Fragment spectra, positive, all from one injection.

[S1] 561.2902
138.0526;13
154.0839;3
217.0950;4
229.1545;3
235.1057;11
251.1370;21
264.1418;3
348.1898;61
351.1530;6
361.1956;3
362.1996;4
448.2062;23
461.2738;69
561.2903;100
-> No confident match or formula. It comes off at 3.1 min.

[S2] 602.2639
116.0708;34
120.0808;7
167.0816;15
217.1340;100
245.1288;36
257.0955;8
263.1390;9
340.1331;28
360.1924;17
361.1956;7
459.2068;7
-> Ion C29H40N5O7S+, likely [M+H]+ of C29H39N5O7S; structure open. Confidence 1.00. It comes off at 3.1 min.
Assigned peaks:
116.0708: C5H10NO2+
120.0808: C8H10N+
167.0816: C8H11N2O2+
217.1340: C13H17N2O+
245.1288: C14H17N2O2+
263.1390: C14H19N2O3+
340.1331: C15H22N3O4S+
459.2068: C23H31N4O4S+
Candidates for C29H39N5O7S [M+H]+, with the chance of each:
CSCCC(NC(=O)C1CCC(=O)N1)C(=O)N1CCCC1C(=O)NC(Cc1ccccc1)C(=O)N1CCCC1C(=O)O (in silico) 22%
not listed 78%

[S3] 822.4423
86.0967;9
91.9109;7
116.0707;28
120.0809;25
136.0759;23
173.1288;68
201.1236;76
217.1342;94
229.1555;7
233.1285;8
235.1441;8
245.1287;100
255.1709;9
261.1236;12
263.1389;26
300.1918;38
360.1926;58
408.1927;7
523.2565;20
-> Ion C42H60N7O10+, likely [M+H]+ of C42H59N7O10; structure open. Class: Carboxylic acids and derivatives. Confidence 0.97. It comes off at 3.1 min.
Assigned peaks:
86.0967: C5H12N+
116.0707: C5H10NO2+
120.0809: C8H10N+
136.0759: C8H10NO+
173.1288: C8H17N2O2+
201.1236: C9H17N2O3+
217.1342: C13H17N2O+
229.1555: C11H21N2O3+
233.1285: C13H17N2O2+
235.1441: C13H19N2O2+
245.1287: C14H17N2O2+
255.1709: C13H23N2O3+
261.1236: C14H17N2O3+
263.1389: C14H19N2O3+
300.1918: C14H26N3O4+
Candidates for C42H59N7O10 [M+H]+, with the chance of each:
CC(C)CC(NC(=O)C(N)CO)C(=O)NC(C(=O)NC(Cc1ccc(O)cc1)C(=O)N1CCCC1C(=O)NC(Cc1ccccc1)C(=O)N1CCCC1C(=O)O)C(C)C (in silico) 8%
CCC(C)C(NC(=O)C(N)CO)C(=O)NC(C(=O)NC(Cc1ccc(O)cc1)C(=O)N1CCCC1C(=O)NC(Cc1ccccc1)C(=O)N1CCCC1C(=O)O)C(C)C (in silico) 3%
not listed 89%

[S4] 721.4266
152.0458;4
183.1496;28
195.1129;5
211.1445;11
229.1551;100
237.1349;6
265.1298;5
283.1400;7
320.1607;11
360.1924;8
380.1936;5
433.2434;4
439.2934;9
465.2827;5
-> No annotation. It comes off at 3.1 min.

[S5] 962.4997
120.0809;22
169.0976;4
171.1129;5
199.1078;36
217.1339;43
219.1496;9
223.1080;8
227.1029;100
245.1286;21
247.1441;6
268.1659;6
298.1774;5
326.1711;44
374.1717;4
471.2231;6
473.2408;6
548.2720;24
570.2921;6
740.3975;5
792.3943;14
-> Ion C48H68N9O12+, likely [M+H]+ of C48H67N9O12; structure open. Class: Carboxylic acids and derivatives. Confidence 0.93. It comes off at 3.2 min.
Assigned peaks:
120.0809: C8H10N+
169.0976: C8H13N2O2+
171.1129: C8H15N2O2+
199.1078: C9H15N2O3+
217.1339: C13H17N2O+
219.1496: C13H19N2O+
223.1080: C11H15N2O3+
227.1029: C10H15N2O4+
245.1286: C14H17N2O2+
247.1441: C14H19N2O2+
268.1659: C13H22N3O3+
326.1711: C15H24N3O5+
Candidates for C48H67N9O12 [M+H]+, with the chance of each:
CC(NC(=O)C(N)C(C)C)C(=O)N1CCCC1C(=O)NC(Cc1ccccc1)C(=O)N1CCCC1C(=O)NC(CCC(=O)O)C(=O)NC(C(=O)NC(Cc1ccccc1)C(=O)NCC(=O)O)C(C)C (in silico) 11%
not listed 89%

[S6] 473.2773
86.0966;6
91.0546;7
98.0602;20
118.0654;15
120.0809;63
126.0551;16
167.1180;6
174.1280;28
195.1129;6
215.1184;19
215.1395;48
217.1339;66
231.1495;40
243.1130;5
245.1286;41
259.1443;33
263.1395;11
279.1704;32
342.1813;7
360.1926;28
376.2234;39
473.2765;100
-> Ion C25H37N4O5+, likely [M+H]+ of C25H36N4O5; structure open. Class: Polypeptides. Confidence 0.99. It comes off at 3.2 min.
Assigned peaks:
86.0966: C5H12N+
91.0546: C7H7+
98.0602: C5H8NO+
118.0654: C8H8N+
120.0809: C8H10N+
126.0551: C6H8NO2+
167.1180: C9H15N2O+
174.1280: C12H16N+
195.1129: C10H15N2O2+
215.1184: C13H15N2O+
215.1395: C10H19N2O3+
217.1339: C13H17N2O+
231.1495: C14H19N2O+
243.1130: C14H15N2O2+
245.1286: C14H17N2O2+
259.1443: C15H19N2O2+
263.1395: C14H19N2O3+
279.1704: C15H23N2O3+
342.1813: C19H24N3O3+
360.1926: C19H26N3O4+
376.2234: C20H30N3O4+
473.2765: precursor
Candidates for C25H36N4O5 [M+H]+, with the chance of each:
CC(C)CC(NC(=O)C(Cc1ccccc1)NC(=O)C1CCCN1C(=O)C1CCCN1)C(=O)O (in silico) 9%
CCC(C)C(NC(=O)C(Cc1ccccc1)NC(=O)C1CCCN1C(=O)C1CCCN1)C(=O)O (in silico) 6%
not listed 85%

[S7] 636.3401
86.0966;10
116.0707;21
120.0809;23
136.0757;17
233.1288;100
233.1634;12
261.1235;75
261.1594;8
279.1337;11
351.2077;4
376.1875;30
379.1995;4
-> Ion C34H46N5O7+, likely [M+H]+ of C34H45N5O7; structure open. Confidence 1.00. It comes off at 3.2 min.
Assigned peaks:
86.0966: C5H12N+
116.0707: C5H10NO2+
120.0809: C8H10N+
136.0757: C8H10NO+
233.1288: C13H17N2O2+
261.1235: C14H17N2O3+
261.1594: C15H21N2O2+
279.1337: C14H19N2O4+
351.2077: C22H27N2O2+
376.1875: C19H26N3O5+
Candidates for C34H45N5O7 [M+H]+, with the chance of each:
CC(C)CC(NC(=O)C(N)Cc1ccccc1)C(=O)N1CCCC1C(=O)NC(Cc1ccc(O)cc1)C(=O)N1CCCC1C(=O)O (in silico) 6%
CCC(C)C(NC(=O)C(N)Cc1ccccc1)C(=O)N1CCCC1C(=O)NC(Cc1ccc(O)cc1)C(=O)N1CCCC1C(=O)O (in silico) 5%
not listed 89%

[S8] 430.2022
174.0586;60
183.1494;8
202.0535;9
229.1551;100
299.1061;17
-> Ion C19H32N3O6S+, likely [M+H]+ of C19H31N3O6S; structure open. Class: Carboxylic acids and derivatives. Confidence 0.92. It comes off at 3.2 min.
Assigned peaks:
174.0586: C7H12NO2S+
183.1494: C10H19N2O+
202.0535: C8H12NO3S+
229.1551: C11H21N2O3+
299.1061: C13H19N2O4S+

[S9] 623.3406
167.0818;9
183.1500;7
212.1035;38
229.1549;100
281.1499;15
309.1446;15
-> Ion C29H47N6O9+, likely [M+H]+ of C29H46N6O9; structure open. Confidence 0.98. It comes off at 3.2 min.
Assigned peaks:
167.0818: C8H11N2O2+
183.1500: C10H19N2O+
212.1035: C9H14N3O3+
229.1549: C11H21N2O3+
281.1499: C14H21N2O4+
309.1446: C15H21N2O5+

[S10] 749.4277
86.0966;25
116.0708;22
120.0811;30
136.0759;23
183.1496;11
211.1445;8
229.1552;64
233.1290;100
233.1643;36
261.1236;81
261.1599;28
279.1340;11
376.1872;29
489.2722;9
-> Ion C40H57N6O8+, likely [M+H]+ of C40H56N6O8; structure open. Confidence 0.96. It comes off at 3.2 min.
Assigned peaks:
86.0966: C5H12N+
116.0708: C5H10NO2+
120.0811: C8H10N+
136.0759: C8H10NO+
183.1496: C10H19N2O+
211.1445: C11H19N2O2+
229.1552: C11H21N2O3+
233.1290: C13H17N2O2+
233.1643: C14H21N2O+
261.1236: C14H17N2O3+
261.1599: C15H21N2O2+
279.1340: C14H19N2O4+
376.1872: C19H26N3O5+
489.2722: C25H37N4O6+

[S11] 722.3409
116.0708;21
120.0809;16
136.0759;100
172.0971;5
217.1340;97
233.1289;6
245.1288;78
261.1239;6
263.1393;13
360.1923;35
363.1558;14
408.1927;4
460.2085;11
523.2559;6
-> Ion C37H48N5O10+, likely [M+H]+ of C37H47N5O10; structure open. Confidence 0.97. It comes off at 3.2 min.
Assigned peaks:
116.0708: C5H10NO2+
120.0809: C8H10N+
136.0759: C8H10NO+
172.0971: C8H14NO3+
217.1340: C13H17N2O+
233.1289: C13H17N2O2+
245.1288: C14H17N2O2+
261.1239: C14H17N2O3+
263.1393: C14H19N2O3+
360.1923: C19H26N3O4+
363.1558: C18H23N2O6+
408.1927: C23H26N3O4+
460.2085: C23H30N3O7+

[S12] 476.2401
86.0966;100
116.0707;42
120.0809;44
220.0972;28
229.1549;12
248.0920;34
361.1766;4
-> Ion C24H34N3O7+, likely [M+H]+ of C24H33N3O7; structure open. Class: Carboxylic acids and derivatives. Confidence 1.00. It comes off at 3.3 min.
Assigned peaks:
86.0966: C5H12N+
116.0707: C5H10NO2+
120.0809: C8H10N+
220.0972: C12H14NO3+
229.1549: C11H21N2O3+
248.0920: C13H14NO4+
361.1766: C19H25N2O5+
Candidates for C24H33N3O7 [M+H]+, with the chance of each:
CC(C)CC(NC(=O)C(Cc1ccccc1)NC(=O)CCC(=O)O)C(=O)N1CCCC1C(=O)O (in silico) 13%
CCC(C)C(NC(=O)C(Cc1ccccc1)NC(=O)CCC(=O)O)C(=O)N1CCCC1C(=O)O (in silico) 10%
not listed 77%

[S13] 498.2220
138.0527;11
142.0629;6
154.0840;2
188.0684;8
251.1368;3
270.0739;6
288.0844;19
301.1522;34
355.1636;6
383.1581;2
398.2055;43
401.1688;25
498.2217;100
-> Ion C24H33N3NaO7+, likely [M+Na]+ of C24H33N3O7; structure open. Confidence 1.00. It comes off at 3.3 min.
Assigned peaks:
138.0527: C5H9NNaO2+
142.0629: C8H9NNa+
154.0840: C6H13NNaO2+
188.0684: C9H11NNaO2+
251.1368: C11H20N2NaO3+
270.0739: C13H13NNaO4+
288.0844: C13H15NNaO5+
301.1522: C15H22N2NaO3+
355.1636: C18H24N2NaO4+
383.1581: C19H24N2NaO5+
398.2055: C20H29N3NaO4+
401.1688: C19H26N2NaO6+
498.2217: precursor
Candidates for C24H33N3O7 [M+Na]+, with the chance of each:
CCC(C)C(NC(=O)C(Cc1ccccc1)NC(=O)CCC(=O)O)C(=O)N1CCCC1C(=O)O (in silico) 9%
CC(C)CC(NC(=O)C(Cc1ccccc1)NC(=O)CCC(=O)O)C(=O)N1CCCC1C(=O)O (in silico) 8%
not listed 83%

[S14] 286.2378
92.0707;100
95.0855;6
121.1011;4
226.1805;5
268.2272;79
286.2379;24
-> Ion C16H32NO3+, likely [M+H]+ of C16H31NO3; structure open. Confidence 0.82. It comes off at 3.3 min.
Assigned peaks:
92.0707: C3H10NO2+
95.0855: C7H11+
121.1011: C9H13+
226.1805: C13H24NO2+
268.2272: C16H30NO2+
286.2379: precursor

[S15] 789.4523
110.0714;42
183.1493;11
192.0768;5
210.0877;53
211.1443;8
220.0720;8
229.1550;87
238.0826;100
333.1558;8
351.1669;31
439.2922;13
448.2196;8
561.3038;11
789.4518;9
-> Ion C38H61N8O10+, likely [M+H]+ of C38H60N8O10; structure open. Confidence 0.90. It comes off at 3.3 min.
Assigned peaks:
110.0714: C5H8N3+
183.1493: C10H19N2O+
192.0768: C9H10N3O2+
210.0877: C9H12N3O3+
211.1443: C11H19N2O2+
220.0720: C10H10N3O3+
229.1550: C11H21N2O3+
238.0826: C10H12N3O4+
561.3038: C27H41N6O7+
789.4518: precursor

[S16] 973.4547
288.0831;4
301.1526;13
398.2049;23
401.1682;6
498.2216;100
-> Ion C48H66N6NaO14+, likely [2M+Na]+ of C24H33N3O7; structure open. Another ion of the same compound would help confirm this. Confidence 0.93. It comes off at 3.3 min.
Assigned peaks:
288.0831: C10H14N3O7+
301.1526: C15H22N2NaO3+

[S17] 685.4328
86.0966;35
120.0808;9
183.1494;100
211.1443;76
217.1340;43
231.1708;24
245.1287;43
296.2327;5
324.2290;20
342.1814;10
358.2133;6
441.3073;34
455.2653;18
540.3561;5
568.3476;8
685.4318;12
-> Ion C36H57N6O7+, likely [M+H]+ of C36H56N6O7; structure open. Confidence 0.98. It comes off at 3.3 min.
Assigned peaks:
86.0966: C5H12N+
120.0808: C8H10N+
183.1494: C10H19N2O+
211.1443: C11H19N2O2+
217.1340: C13H17N2O+
231.1708: C11H23N2O3+
245.1287: C14H17N2O2+
296.2327: C16H30N3O2+
324.2290: C17H30N3O3+
342.1814: C19H24N3O3+
358.2133: C20H28N3O3+
441.3073: C22H41N4O5+
455.2653: C25H35N4O4+
540.3561: C30H46N5O4+
568.3476: C31H46N5O5+
685.4318: precursor
Candidates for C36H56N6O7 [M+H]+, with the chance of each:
CCC(C)C(NC(=O)C(NC(=O)C1CCCN1C(=O)C(Cc1ccccc1)NC(=O)C1CCCN1)C(C)CC)C(=O)NC(C(=O)O)C(C)C 30%
not listed 70%

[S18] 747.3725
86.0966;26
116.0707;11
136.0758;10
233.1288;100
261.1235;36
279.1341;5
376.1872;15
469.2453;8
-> Ion C39H51N6O9+, likely [M+H]+ of C39H50N6O9; structure open. Confidence 0.97. It comes off at 3.3 min.
Assigned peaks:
86.0966: C5H12N+
116.0707: C5H10NO2+
136.0758: C8H10NO+
233.1288: C13H17N2O2+
261.1235: C14H17N2O3+
279.1341: C14H19N2O4+
376.1872: C19H26N3O5+
Candidates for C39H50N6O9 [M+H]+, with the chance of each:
CC(C)CC(NC(=O)C(Cc1ccccc1)NC(=O)C1CCC(=O)N1)C(=O)N1CCCC1C(=O)NC(Cc1ccc(O)cc1)C(=O)N1CCCC1C(=O)O (in silico) 18%
not listed 82%

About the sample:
Sample origin: Bacillus cereus
MS platform: Q Exactive
Study design: Bacillus cereus AH187 wild type and mutant strains were grown on solid LB medium for 48 h. The design compares mutants with the wild type by untargeted mass spectrometry.
Preparation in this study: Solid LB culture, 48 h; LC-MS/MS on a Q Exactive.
Sample metadata: genotype: wild type; strain: AH187; medium: LB agar; time: 48 h
Title: Baccereus
Repository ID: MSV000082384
